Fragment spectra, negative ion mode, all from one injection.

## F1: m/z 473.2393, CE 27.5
59.0138:100[C2H3O2-] 71.0139:2 101.0244:2 113.0247:2
Annotation?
Ion formula probably C23H37O10-.

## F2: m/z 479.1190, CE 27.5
479.1190:100[C22H23O12- precursor] 123.0452:68[C7H7O2-] 87.0087:50[C3H3O3-] 149.0608:23[C9H9O2-] 255.0509:17[C11H11O7-] 130.9987:17[C4H3O5-] 165.0556:16[C9H9O3-] 193.0506:16[C10H9O4-] 195.0299:14[C9H7O5-] 164.0479:13[C9H8O3-•]
Which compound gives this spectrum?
Ion formula C22H23O12-; adduct and structure open.

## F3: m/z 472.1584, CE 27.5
472.1582:100[C20H22N7O7- precursor] 404.1573:39[C18H22N5O6- loss of C2N2O] 300.1101:33 128.0353:31[C5H6NO3-] 233.0927:20[C12H13N2O3-] 61.9883:13 92.0505:13[C6H6N-] 343.1137:12[C12H17N5O7-•] 148.0404:11[C8H6NO2-] 429.1526:11[C19H21N6O6- loss of HNCO]
Annotation?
Ion formula C20H22N7O7-; adduct and structure open. Class: Carboxylic acids and derivatives.

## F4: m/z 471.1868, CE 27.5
59.0138:100[C2H3O2-] 73.0295:48[C3H5O2-] 101.0244:46[C4H5O3-] 71.0138:38[C3H3O2-] 83.0502:26[C5H7O-] 88.9880:25[C2HO4-] 149.0605:20[C9H9O2-] 113.0244:15[C5H5O3-] 83.0139:14[C4H3O2-] 161.0455:14[C6H9O5-]
What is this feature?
Ion C22H31O11-, likely [M-H]- of C22H32O11; structure open.

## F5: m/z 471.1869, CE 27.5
59.0138:100[C2H3O2-] 73.0294:67[C3H5O2-] 101.0244:48[C4H5O3-] 71.0138:35[C3H3O2-] 83.0502:32[C5H7O-] 161.0456:19[C6H9O5-] 83.0140:17[C4H3O2-] 149.0604:17[C9H9O2-] 113.0245:17[C5H5O3-] 163.0399:16[C9H7O3-]
Identity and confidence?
Ion C22H31O11-, likely [M-H]- of C22H32O11; structure open.

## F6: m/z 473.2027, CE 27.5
59.0138:100[C2H3O2-] 71.0138:13[C3H3O2-] 73.0294:9[C3H5O2-] 101.0245:9[C4H5O3-] 89.0244:9[C3H5O3-] 85.0296:7[C4H5O2-] 113.0245:6[C5H5O3-] 87.0087:6[C3H3O3-] 191.0562:4[C7H11O6-] 173.0452:4
What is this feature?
Ion formula C22H33O11-; adduct and structure open.

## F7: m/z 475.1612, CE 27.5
271.0973:100[C16H15O4-] 59.0138:52[C2H3O2-] 135.0452:28[C8H7O2-] 109.0295:22[C6H5O2-] 121.0295:10[C7H5O2-] 87.0087:8[C3H3O3-] 301.2016:8 147.0451:7[C9H7O2-] 149.0608:7[C9H9O2-] 123.0452:7[C7H7O2-]
Best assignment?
Ion formula probably C24H27O10-.

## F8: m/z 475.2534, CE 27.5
59.0137:100[C2H3O2-] 87.0087:6[C3H3O3-] 132.0302:6 415.2330:5[C21H35O8- loss of C2H4O2] 71.0137:4 298.0114:3 101.0243:2 373.2222:2
Best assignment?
Ion formula C23H39O10-; adduct and structure open.

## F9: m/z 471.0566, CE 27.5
149.0608:100 237.0403:77[C11H9O6-] 193.0504:43[C10H9O4-] 161.0244:17[C9H5O3-] 148.0530:8 189.0197:5 147.0450:5[C9H7O2-] 238.0433:4 150.0641:4 131.0502:3
What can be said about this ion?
Formula C22H16O12 ([M-H]-), rings plus double bonds: 15. No structure assigned.

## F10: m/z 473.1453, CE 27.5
269.0816:100[C16H13O4-] 254.0582:67[C15H10O4-•] 253.0504:18[C15H9O4-] 225.0555:13[C14H9O3-] 268.0737:10[C16H12O4-•] 59.0138:9[C2H3O2-] 270.0851:7 61.9883:6 255.0613:4 210.0683:3
Annotation?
Ion C24H25O10-, likely [M-H]- of C24H26O10; structure open.

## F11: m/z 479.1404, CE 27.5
125.0245:100[C6H5O3-] 293.0878:22[C11H17O9- loss of C8H10O5] 89.0245:8[C3H5O3-] 71.0139:8[C3H3O2-] 59.0138:6[C2H3O2-] 81.0346:4[C5H5O-] 233.0668:4 83.0138:3 101.0244:2
Best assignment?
Ion C19H27O14-, likely [M+HCOO]- of C18H26O12; structure open.

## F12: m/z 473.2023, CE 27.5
59.0138:100[C2H3O2-] 73.0294:34[C3H5O2-] 101.0244:30[C4H5O3-] 71.0138:29[C3H3O2-] 113.0244:15[C5H5O3-] 83.0138:10[C4H3O2-] 89.0244:10[C3H5O3-] 85.0295:9[C4H5O2-] 161.0453:8[C6H9O5-] 87.0087:6[C3H3O3-]
Which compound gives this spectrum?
Ion formula C22H33O11-; adduct and structure open.

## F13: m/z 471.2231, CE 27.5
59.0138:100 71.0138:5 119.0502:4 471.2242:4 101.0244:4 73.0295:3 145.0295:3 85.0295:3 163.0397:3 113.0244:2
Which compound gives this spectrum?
Unassigned.

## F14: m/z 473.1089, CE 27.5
147.0452:100[C9H7O2-] 207.0297:92[C10H7O5-] 222.0532:83[C11H10O5-•] 237.0767:75[C12H13O5-] 59.0138:69[C2H3O2-] 179.0349:21[C9H7O4-] 473.1078:19[C23H21O11- precursor] 191.0349:18[C10H7O4-] 105.0346:15[C7H5O-] 217.0141:14
What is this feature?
Ion C23H21O11-, likely [M-H]- of C23H22O11; structure open.

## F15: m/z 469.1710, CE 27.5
195.0661:100[C10H11O4-] 165.0191:81[C8H5O4-] 180.0425:51[C9H8O4-•] 225.0766:33[C11H13O5-] 421.1500:15[C21H25O9- loss of CH4O2] 179.0347:14[C9H7O4-] 61.9883:13 137.0243:11[C7H5O3-] 210.0529:8 469.1718:6[C22H29O11- precursor]
What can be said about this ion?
Ion formula C22H29O11-; adduct and structure open.

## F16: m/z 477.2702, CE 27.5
59.0137:100[C2H3O2-] 417.2489:44[C21H37O8- loss of C2H4O2] 71.0138:25[C3H3O2-] 161.0453:17[C6H9O5-] 101.0244:14[C4H5O3-] 85.0293:11[C4H5O2-] 61.9883:10 113.0244:9[C5H5O3-] 87.0088:8[C3H3O3-] 89.0244:8[C3H5O3-]
What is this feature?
Ion formula C23H41O10-; adduct and structure open. Class: Prenol lipids.

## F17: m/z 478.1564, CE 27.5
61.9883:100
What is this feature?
Precursor ion composition C19H28NO13-; no structure assigned.

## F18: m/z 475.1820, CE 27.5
179.0713:100[C10H11O3-] 59.0138:38[C2H3O2-] 146.0373:32[C9H6O2-•] 164.0479:21[C9H8O3-•] 161.0606:12[C10H9O2-] 164.9829:9 182.9934:8 180.0749:4 140.0116:3 71.0138:3
Identity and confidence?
Ion formula C21H31O12-; adduct and structure open.
Structure candidates for C19H28O10 [M+CH3COO]-, most likely first: 0.24 COc1cc(C=CCO)ccc1OC(CO)COC1OC(CO)C(O)C(O)C1O; 0.04 COc1cc(C=CCOC(CO)COC2OC(CO)C(O)C(O)C2O)ccc1O; 0.72 other

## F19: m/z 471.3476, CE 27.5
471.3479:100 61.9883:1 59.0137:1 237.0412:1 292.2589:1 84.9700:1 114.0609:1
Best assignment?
Unassigned.

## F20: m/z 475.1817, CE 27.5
227.1287:100[C12H19O4-] 183.1389:70[C11H19O2-] 59.0138:39[C2H3O2-] 165.1284:31[C11H17O-] 73.0294:8[C3H5O2-] 101.0244:8[C4H5O3-] 251.1284:8[C14H19O4-] 71.0138:6[C3H3O2-] 195.1392:5[C12H19O2-] 228.1330:5
What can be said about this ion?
Ion formula C21H31O12-; adduct and structure open.

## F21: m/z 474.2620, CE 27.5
277.2169:100[C18H29O2- loss of C5H12NO5P] 474.2621:14[C23H41NO7P- precursor] 78.9590:9[O3P-] 278.2203:7 214.0484:4 140.0117:2
What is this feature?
Lipid: LPE 18:3 (C23H42NO7P, [M-H]-). Double-bond position and branching are not determined.

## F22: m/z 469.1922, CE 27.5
89.0244:100[C3H5O3-] 59.0138:80[C2H3O2-] 149.0455:80[C5H9O5-] 71.0138:67[C3H3O2-] 409.1713:63[C17H29O11- loss of C2H4O2] 101.0244:48[C4H5O3-] 131.0350:27[C5H7O4-] 61.9883:27 195.0663:23[C10H11O4-] 73.0294:20[C3H5O2-]
Annotation?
Ion formula C19H33O13-; adduct and structure open.

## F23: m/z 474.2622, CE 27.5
277.2169:100[C18H29O2- loss of C5H12NO5P] 474.2622:50[C23H41NO7P- precursor] 78.9590:45[O3P-] 196.0378:13[C5H11NO5P-] 278.2206:8 140.0117:7[C2H7NO4P-] 152.9958:5[C3H6O5P-] 171.0060:3 214.0488:3 59.0137:2
Best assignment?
LPE 18:3, C23H42NO7P, [M-H]-; lysophosphatidylethanolamine by its class-specific fragments.

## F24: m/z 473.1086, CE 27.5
59.0137:100[C2H3O2-] 147.0451:92[C9H7O2-] 207.0296:83[C10H7O5-] 222.0531:71[C11H10O5-•] 237.0765:68[C12H13O5-] 473.1079:25[C23H21O11- precursor] 179.0348:19[C9H7O4-] 191.0349:18[C10H7O4-] 119.0501:11[C8H7O-] 105.0345:11[C7H5O-]
Which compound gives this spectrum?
Ion C23H21O11-, likely [M-H]- of C23H22O11; structure open.

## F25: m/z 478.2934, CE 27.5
281.2484:100[C18H33O2- loss of C5H12NO5P] 478.2927:12[C23H45NO7P- precursor] 282.2517:8 78.9589:6[O3P-] 140.0116:3 214.0480:2
Which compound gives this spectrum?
[M-H]- of LPE 18:1, C23H46NO7P (rule-based lipid annotation).

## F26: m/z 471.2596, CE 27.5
165.1283:100[C11H17O-] 471.2596:69[C24H39O9- precursor] 183.1388:40[C11H19O2-] 59.0138:20[C2H3O2-] 71.0138:14[C3H3O2-] 89.0244:11[C3H5O3-] 111.0816:10[C7H11O-] 209.1183:9[C12H17O3-] 227.1284:9[C12H19O4-] 101.0244:8[C4H5O3-]
What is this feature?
Ion C24H39O9-, likely [M-H]- of C24H40O9; structure open.

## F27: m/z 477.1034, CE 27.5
315.0507:100[C16H11O7- loss of C6H10O5] 433.1135:94[C21H21O10- loss of CO2] 61.9883:85 477.1035:53[C22H21O12- precursor] 300.0268:52 314.0431:51[C16H10O7-•] 179.0712:46[C10H11O3-] 87.0087:44[C3H3O3-] 164.0479:43[C9H8O3-•] 299.0192:38
What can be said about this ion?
Ion formula C22H21O12-; adduct and structure open.

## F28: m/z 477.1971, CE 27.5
477.1971:100[C21H33O12- precursor] 183.1387:62[C11H19O2-] 59.0137:25[C2H3O2-] 113.0244:17[C5H5O3-] 71.0137:17[C3H3O2-] 85.0294:15[C4H5O2-] 300.0269:14 87.0087:13[C3H3O3-] 267.0717:11[C9H15O9-] 75.0086:11[C2H3O3-]
What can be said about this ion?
Ion formula C21H33O12-; adduct and structure open.

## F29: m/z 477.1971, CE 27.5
477.1974:100[C21H33O12- precursor] 183.1389:73[C11H19O2-] 113.0244:13[C5H5O3-] 85.0295:11[C4H5O2-] 71.0138:11[C3H3O2-] 75.0087:10[C2H3O3-] 59.0138:9[C2H3O2-] 249.0613:8[C9H13O8-] 165.1284:7[C11H17O-] 99.0088:7[C4H3O3-]
Which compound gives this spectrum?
Ion C21H33O12-, likely [M-H]- of C21H34O12; structure open.

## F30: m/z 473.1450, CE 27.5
269.0816:100[C16H13O4-] 254.0582:97[C15H10O4-•] 59.0138:17[C2H3O2-] 132.0303:9 210.0685:7 270.0849:7 253.0505:6[C15H9O4-] 255.0615:6 211.0401:5[C13H7O3-] 225.0554:4[C14H9O3-]
Annotation?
Ion C24H25O10-, likely [M-H]- of C24H26O10; structure open.

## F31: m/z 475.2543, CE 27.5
59.0138:100[C2H3O2-] 191.0560:26[C7H11O6-] 71.0138:5[C3H3O2-] 89.0245:5[C3H5O3-] 85.0295:4 271.0613:4 256.0374:4 101.0243:3 301.1068:3 119.0348:2
What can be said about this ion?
Ion formula C23H39O10-; adduct and structure open.

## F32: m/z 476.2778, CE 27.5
279.2327:100[C18H31O2- loss of C5H12NO5P] 476.2778:43[C23H43NO7P- precursor] 78.9590:34[O3P-] 196.0379:11[C5H11NO5P-] 280.2362:7 140.0119:6[C2H7NO4P-] 152.9958:4 171.0065:3 214.0483:2
Annotation?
Lipid: LPE 18:2 (C23H44NO7P, [M-H]-).

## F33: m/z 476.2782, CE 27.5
279.2327:100[C18H31O2- loss of C5H12NO5P] 476.2785:11[C23H43NO7P- precursor] 280.2362:7 78.9591:5[O3P-] 214.0485:3
Which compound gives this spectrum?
Lipid: LPE 18:2 (C23H44NO7P, [M-H]-).

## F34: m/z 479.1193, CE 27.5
359.0769:100[C18H15O8- loss of C4H8O4] 479.1180:57[C22H23O12- precursor] 389.0878:39[C19H17O9- loss of C3H6O3] 167.0349:37[C8H7O4-] 331.0823:29[C17H15O7- loss of C5H8O5] 125.0244:29[C6H5O3-] 166.0271:25[C8H6O4-•] 345.1454:18 59.0138:18[C2H3O2-] 61.9883:17
What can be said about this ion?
Ion formula C22H23O12-; adduct and structure open.

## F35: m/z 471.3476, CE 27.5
471.3477:100[C30H47O4- precursor] 409.3473:25[C29H45O- loss of CH2O3] 393.3159:17[C28H41O- loss of C2H6O3] 427.3578:9[C29H47O2- loss of CO2] 453.3367:4[C30H45O3- loss of H2O] 377.2849:4[C27H37O- loss of C3H10O3] 410.3517:3 394.3185:1 428.3599:1 123.0813:1[C8H11O-]
Annotation?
Ion formula C30H47O4-; adduct and structure open.

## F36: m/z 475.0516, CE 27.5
325.0713:100[C18H13O6- loss of C3H2O7] 59.0138:59[C2H3O2-] 281.0817:49[C17H13O4- loss of C4H2O9] 239.0711:38[C15H11O3-] 343.0817:32[C18H15O7- loss of C3O6] 263.0711:29[C17H11O3-] 214.0634:28[C13H10O3-•] 253.0867:28 313.0714:27[C17H13O6- loss of C4H2O7] 85.0294:26[C4H5O2-]
Best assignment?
Level 4: C21H16O13 | [M-H]-.

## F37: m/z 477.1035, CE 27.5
433.1145:100[C21H21O10- loss of CO2] 164.0479:59[C9H8O3-•] 121.0296:56[C7H5O2-] 179.0713:56[C10H11O3-] 477.1039:46[C22H21O12- precursor] 149.0243:35[C8H5O3-] 87.0087:32[C3H3O3-] 147.0452:18[C9H7O2-] 163.0400:14[C9H7O3-] 373.0923:12[C19H17O8- loss of C3H4O4]
What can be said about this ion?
Ion formula probably C22H21O12-.

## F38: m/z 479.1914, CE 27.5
479.1919:100[C24H31O10- precursor] 87.0087:49[C3H3O3-] 447.1656:25[C23H27O9- loss of CH4O] 218.0944:24[C13H14O3-•] 243.1021:18 217.0868:16[C13H13O3-] 173.0606:15[C11H9O2-] 215.0709:13[C13H11O3-] 199.0765:12[C13H11O2-] 130.9985:12[C4H3O5-]
Identity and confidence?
Ion C24H31O10-, likely [M-H]- of C24H32O10; structure open.
